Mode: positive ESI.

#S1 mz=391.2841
strong (>30%): 309.2555 [C23H33+ (loss of CH6O4)] 355.2611 [C24H35O2+ (loss of 2 H2O)] 373.2726 [C24H37O3+ (loss of H2O)] 391.2834 [precursor]
medium (5-30%): 145.1003 [C11H13+] 310.2628 319.2417 [C24H31+ (loss of H8O4)] 337.2529 [C24H33O+ (loss of 3 H2O)] 356.2674 374.2752
-> C24H38O4, [M+H]+: 12-Ketolithocholic acid or an isomer (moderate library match). CC(CCC(=O)O)C1CCC2C3CCC4CC(O)CCC4(C)C3CC(=O)C12C. Compound class: Lipids and lipid-like molecules > Steroids and steroid derivatives. Elutes at 310 s.

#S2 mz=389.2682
strong (>30%): 325.2514 [C23H33O+ (loss of CH2O2 + H2O)] 371.2581 [C24H35O3+ (loss of H2O)]
medium (5-30%): 145.1000 [C11H13+] 147.1166 [C11H15+] 326.2541 335.2347 [C24H31O+ (loss of 3 H2O)] 353.2446 372.2611 373.2674 389.2700 [precursor]
-> Composition C24H37O4+; not identified further. Confidence 1.00. Elutes at 313 s.

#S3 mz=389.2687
strong (>30%): 325.2518 [C23H33O+ (loss of CH2O2 + H2O)] 371.2576 [C24H35O3+ (loss of H2O)]
medium (5-30%): 145.1009 [C11H13+] 147.1175 [C11H15+] 161.1331 [C12H17+] 213.1629 [C16H21+ (loss of C8H16O4)] 326.2536 353.2473 [C24H33O2+ (loss of 2 H2O)] 372.2605 389.2660 [precursor]
-> Composition C24H37O4+; not identified further. Class: Steroids and steroid derivatives. Confidence 1.00. Elutes at 315 s.

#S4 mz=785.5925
strong (>30%): 357.2774 [C24H37O2+]
medium (5-30%): 339.2628 358.2804 375.2873 [C24H39O3+] 376.2929 783.3298 785.5930 [precursor]
weak (<5%): 723.3146
-> Composition C48H81O8+; not identified further. Confidence 1.00. Elutes at 328 s.

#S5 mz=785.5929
strong (>30%): 357.2775 [C24H37O2+]
medium (5-30%): 247.1684 [C16H23O2+] 358.2826 375.2907 [C24H39O3+] 413.2392 663.2911 723.3151 724.3540 783.3389 785.5882 [precursor]
-> Composition C48H81O8+; not identified further. Confidence 0.97. Elutes at 329 s.

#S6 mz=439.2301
strong (>30%): 439.2296 [precursor]
medium (5-30%): 121.0992 135.1163 [C10H15+] 177.1682 319.1854 [C17H28NaO4+ (loss of C4H8O4)] 379.2079 [C19H32NaO6+ (loss of C2H4O2)] 437.2486
weak (<5%): 95.0851 [C7H11+] 107.0861 [C8H11+] 437.1955
-> Ion C21H36NaO8+, likely [M+Na]+ of C21H36O8; structure open. Class: Carboxylic acids and derivatives. Confidence 0.95. Elutes at 347 s.

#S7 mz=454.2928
strong (>30%): 313.2729 [C19H37O3+ (loss of C2H8NO4P)] 454.2928 [precursor]
medium (5-30%): 216.0624 [C5H15NO6P+] 282.2787 [C18H36NO+ (loss of C3H9O6P)] 314.2758 393.2406 [C19H38O6P+ (loss of C2H7NO)] 436.2824 [C21H43NO6P+ (loss of H2O)] 437.2850
-> [M+H]+ of LPE 16:0, C21H44NO7P (rule-based lipid annotation). The spectrum gives chain length, not branching or attachment site. Elutes at 353 s.

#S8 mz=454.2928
strong (>30%): 313.2738 [C19H37O3+ (loss of C2H8NO4P)] 454.2923 [precursor]
medium (5-30%): 216.0615 [C5H15NO6P+] 282.2780 [C18H36NO+ (loss of C3H9O6P)] 314.2758 393.2395 [C19H38O6P+ (loss of C2H7NO)] 436.2835 [C21H43NO6P+ (loss of H2O)]
-> Lipid: LPE 16:0 (C21H44NO7P, [M+H]+). Elutes at 354 s.

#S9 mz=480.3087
strong (>30%): 339.2878 [C21H39O3+ (loss of C2H8NO4P)] 480.3072 [precursor]
medium (5-30%): 216.0630 [C5H15NO6P+] 308.2935 [C20H38NO+ (loss of C3H9O6P)] 340.2939 419.2555 [C21H40O6P+ (loss of C2H7NO)] 462.2951 [C23H45NO6P+ (loss of H2O)] 463.3014
-> Level 3: LPE 18:1 | C23H46NO7P | [M+H]+. Double-bond position and branching are not determined. Elutes at 361 s.

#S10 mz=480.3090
strong (>30%): 339.2881 [C21H39O3+ (loss of C2H8NO4P)] 480.3059 [precursor]
medium (5-30%): 155.0058 216.0626 [C5H15NO6P+] 265.2547 308.2922 [C20H38NO+ (loss of C3H9O6P)] 340.2888 419.2596 462.2948 [C23H45NO6P+ (loss of H2O)]
weak (<5%): 463.3271
-> Level 3: LPE 18:1 | C23H46NO7P | [M+H]+. Elutes at 362 s.

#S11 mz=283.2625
strong (>30%): 85.1012 [C6H13+ (loss of C12H22O2)] 97.1022 135.1164 [C10H15+ (loss of C8H20O2)] 139.1107 [C9H15O+ (loss of C9H20O)] 149.1335 153.1270 [C10H17O+ (loss of C8H18O)] 163.1464 181.1575 [C12H21O+ (loss of C6H14O)] 247.2405 [C18H31+ (loss of 2 H2O)] 265.2517 [C18H33O+ (loss of H2O)]
-> Composition C18H35O2+; not identified further. Confidence 1.00. Elutes at 390 s.

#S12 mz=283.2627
strong (>30%): 83.0865 85.1025 135.1162 [C10H15+ (loss of C8H20O2)] 139.1111 [C9H15O+ (loss of C9H20O)] 149.1321 [C11H17+ (loss of C7H18O2)] 247.2419 [C18H31+ (loss of 2 H2O)] 265.2513 [C18H33O+ (loss of H2O)] 283.2615 [precursor]
medium (5-30%): 97.1017 [C7H13+ (loss of C11H22O2)] 125.0948
-> Composition C18H35O2+; not identified further. Confidence 1.00. Elutes at 392 s.

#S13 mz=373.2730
strong (>30%): 309.2569 [C23H33+ (loss of CH2O2 + H2O)] 355.2624 [C24H35O2+ (loss of H2O)] 373.2719 [precursor]
medium (5-30%): 107.0837 133.1022 147.1169 [C11H15+] 201.1608 215.1799 [C16H23+ (loss of C8H14O3)] 337.2534 [C24H33O+ (loss of 2 H2O)] 356.2666
-> Composition C24H37O3+; not identified further. Class: Steroids and steroid derivatives. Confidence 1.00. Elutes at 398 s.

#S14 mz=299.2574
strong (>30%): 299.2574 [precursor]
medium (5-30%): 81.0709 83.0867 97.1018 [C7H13+] 123.1163 [C9H15+ (loss of C9H20O3)] 141.1272 [C9H17O+ (loss of C9H18O2)] 245.2263 [C18H29+ (loss of 3 H2O)] 253.2512 263.2352 [C18H31O+ (loss of 2 H2O)] 281.2466 [C18H33O2+ (loss of H2O)]
-> Level 3: related to FA 18:2, with +H2O (+18.0106 Da). Ion formula C18H35O3+. The scaffold is a hypothesis. Elutes at 401 s.

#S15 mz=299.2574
strong (>30%): 299.2574 [precursor]
medium (5-30%): 81.0705 [C6H9+] 95.0856 [C7H11+] 97.1020 111.1171 [C8H15+ (loss of C10H20O3)] 141.1272 [C9H17O+ (loss of C9H18O2)] 245.2261 [C18H29+ (loss of 3 H2O)] 253.2522 [C17H33O+ (loss of CH2O2)] 263.2362 [C18H31O+ (loss of 2 H2O)] 281.2475 [C18H33O2+ (loss of H2O)]
-> Composition C18H35O3+; not identified further. Class: Fatty Acyls. Confidence 1.00. Elutes at 402 s.

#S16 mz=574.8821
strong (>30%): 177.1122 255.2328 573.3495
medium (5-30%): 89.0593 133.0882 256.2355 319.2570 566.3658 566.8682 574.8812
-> Not annotated. Elutes at 406 s.

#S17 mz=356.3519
strong (>30%): 338.3409 [C22H44NO+ (loss of H2O)]
medium (5-30%): 77.0071 81.0722 128.1068 [C7H14NO+] 233.2248 255.2369 303.2978 321.3138 [C22H41O+ (loss of H2O + NH3)] 331.3045 339.3423
-> Composition C22H46NO2+; not identified further. Confidence 0.98. Elutes at 428 s.

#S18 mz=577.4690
strong (>30%): 339.3251 [C22H43O2+]
medium (5-30%): 86.0604 117.0925 340.3276 557.4528 559.4699 575.3799 575.4767
weak (<5%): 125.0963 [C8H13O+] 561.4913
-> Ion C32H65O8+, likely [M+H]+ of C32H64O8; structure open. Confidence 0.92. Elutes at 520 s.
Candidates for C32H64O8 [M+H]+, with the chance of each: CCCCCCCCCCCCCCCCCC(=O)OCCCCOCCOCCOCCOCCOCCO 0.19 | CCCCCCCCCCCCCCCCCCCC(=O)OCCOCCOCCOCCOCCOCCO (in silico) 0.13 | CCCCCCCCC=CCCCCCCCCOCCOCCOCCOCCOCCOCCOCCO 0.03 | other 0.65

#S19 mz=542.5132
strong (>30%): 524.5046 [C33H66NO3+ (loss of H2O)] 542.5148 [precursor]
medium (5-30%): 252.2683 [C17H34N+] 256.2589 270.2804 300.2881 [C18H38NO2+] 506.4902 [C33H64NO2+ (loss of 2 H2O)] 525.5026 540.5419
weak (<5%): 540.4876
-> Ion C33H68NO4+, likely [M+H]+ of C33H67NO4; structure open. Class: Sphingolipids. Confidence 0.92. Elutes at 547 s.

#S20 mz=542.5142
strong (>30%): 270.2755 524.5035 [C33H66NO3+ (loss of H2O)] 525.5079 542.5126 [precursor]
medium (5-30%): 240.2712 252.2675 [C17H34N+] 254.2442 271.2823 272.2552 526.5107
-> Ion C33H68NO4+, likely [M+H]+ of C33H67NO4; structure open. Class: Sphingolipids. Confidence 0.98. Elutes at 566 s.

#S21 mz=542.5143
strong (>30%): 252.2676 [C17H34N+] 270.2806 524.5029 [C33H66NO3+ (loss of H2O)] 525.5074 542.5146 [precursor]
medium (5-30%): 95.0858 [C7H11+] 235.0037 240.2633 481.2778 506.4937 [C33H64NO2+ (loss of 2 H2O)]
-> Ion C33H68NO4+, likely [M+H]+ of C33H67NO4; structure open. Class: Sphingolipids. Confidence 0.94. Elutes at 568 s.

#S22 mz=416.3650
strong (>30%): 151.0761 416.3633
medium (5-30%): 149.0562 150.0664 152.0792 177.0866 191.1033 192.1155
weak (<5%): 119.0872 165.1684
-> No annotation. Elutes at 569 s.

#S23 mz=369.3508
strong (>30%): 369.3506 [precursor]
medium (5-30%): 95.0875 109.1027 123.1171 [C9H15+] 135.1177 147.1167 [C11H15+] 149.1303 161.1313 [C12H17+] 201.1604 203.1787 [C15H23+ (loss of C12H22)]
-> Composition C27H45+; not identified further. Class: Steroids and steroid derivatives. May be an in-source fragment. Confidence 1.00. Elutes at 579 s.

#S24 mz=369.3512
strong (>30%): 369.3509 [precursor]
medium (5-30%): 109.1006 [C8H13+] 135.1161 [C10H15+] 147.1158 [C11H15+] 149.1328 [C11H17+] 161.1313 [C12H17+] 175.1481 [C13H19+ (loss of C14H26)] 215.1791 [C16H23+ (loss of C11H22)] 243.2084
weak (<5%): 95.0869
-> Composition C27H45+; not identified further. May be an in-source fragment. Confidence 1.00. Elutes at 580 s.

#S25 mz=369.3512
strong (>30%): 369.3503 [precursor]
medium (5-30%): 95.0858 [C7H11+] 109.1012 [C8H13+] 135.1162 [C10H15+] 147.1164 [C11H15+] 149.1323 [C11H17+] 161.1305 175.1469 [C13H19+ (loss of C14H26)]
weak (<5%): 133.1016 [C10H13+] 243.2112 [C18H27+ (loss of C9H18)]
-> Composition C27H45+; not identified further. Class: Steroids and steroid derivatives. May be an in-source fragment. Confidence 1.00. Elutes at 581 s.

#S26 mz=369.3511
strong (>30%): 369.3510 [precursor]
medium (5-30%): 95.0861 [C7H11+] 119.0862 [C9H11+] 121.1010 [C9H13+] 123.1169 [C9H15+] 135.1166 [C10H15+] 147.1165 [C11H15+] 149.1304 161.1316 [C12H17+] 175.1462
-> Composition C27H45+; not identified further. Class: Steroids and steroid derivatives. May be an in-source fragment. Confidence 1.00. Elutes at 582 s.

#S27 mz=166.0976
strong (>30%): 124.0868 [C6H10N3+ (loss of C2H2O)] 166.0968 [precursor]
medium (5-30%): 84.0439 [C4H6NO+ (loss of C4H6N2)] 125.0787
-> Ion C8H12N3O+, likely [M+H]+ of C8H11N3O; structure open. Class: Organonitrogen compounds. Confidence 0.96. Elutes at 585 s.
Candidates for C8H11N3O [M+H]+, with the chance of each: N-(4,6-dimethylpyrimidin-2-yl)acetamide, CC(=O)Nc1nc(C)cc(C)n1 0.05 | N-(2,5-dimethylpyrimidin-4-yl)acetamide, CC(=O)Nc1nc(C)ncc1C (in silico) 0.05 | other 0.90

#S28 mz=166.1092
strong (>30%): 124.0862 [C6H10N3+ (loss of CH2N2)]
medium (5-30%): 107.0603 [C6H7N2+ (loss of CH5N3)] 122.0971 125.0683 125.0883 163.9425
-> Ion C7H12N5+, likely [M+H]+ of C7H11N5; structure open. Confidence 0.90. Elutes at 591 s.
Candidates for C7H11N5 [M+H]+, with the chance of each: 2-(4,6-dimethylpyrimidin-2-yl)guanidine, Cc1cc(C)nc(N=C(N)N)n1 0.20 | 2-(2,6-dimethylpyrimidin-4-yl)guanidine, Cc1cc(N=C(N)N)nc(C)n1 0.08 | other 0.72

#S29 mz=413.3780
strong (>30%): 413.3758 [precursor]
medium (5-30%): 81.0705 [C6H9+] 97.0650 [C6H9O+] 109.0646 [C7H9O+] 191.1391 255.2146 411.3703
weak (<5%): 107.0855 [C8H11+] 319.3011 395.3638
-> Composition C29H49O+; not identified further. Class: Steroids and steroid derivatives. Confidence 0.92. Elutes at 596 s.

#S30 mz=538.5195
strong (>30%): 264.2677 [C18H34N+] 520.5027
medium (5-30%): 252.2726 282.2763 283.2756 284.2981 502.4899 521.5154 536.5773 538.5214 [precursor]
-> Cer 18:1;O2/16:0, C34H67NO3, [M+H]+; ceramide by its class-specific fragments. Double-bond positions are not determined. Elutes at 596 s.

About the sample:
Organism or sample type: Homo sapiens
MS platform: maXis impact HD
Extract: 90% ethanol-water
Method: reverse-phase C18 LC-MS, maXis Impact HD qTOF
Material: stool (fecal swab)
Dataset: American Gut Phase 1 - Metabolomics
Repository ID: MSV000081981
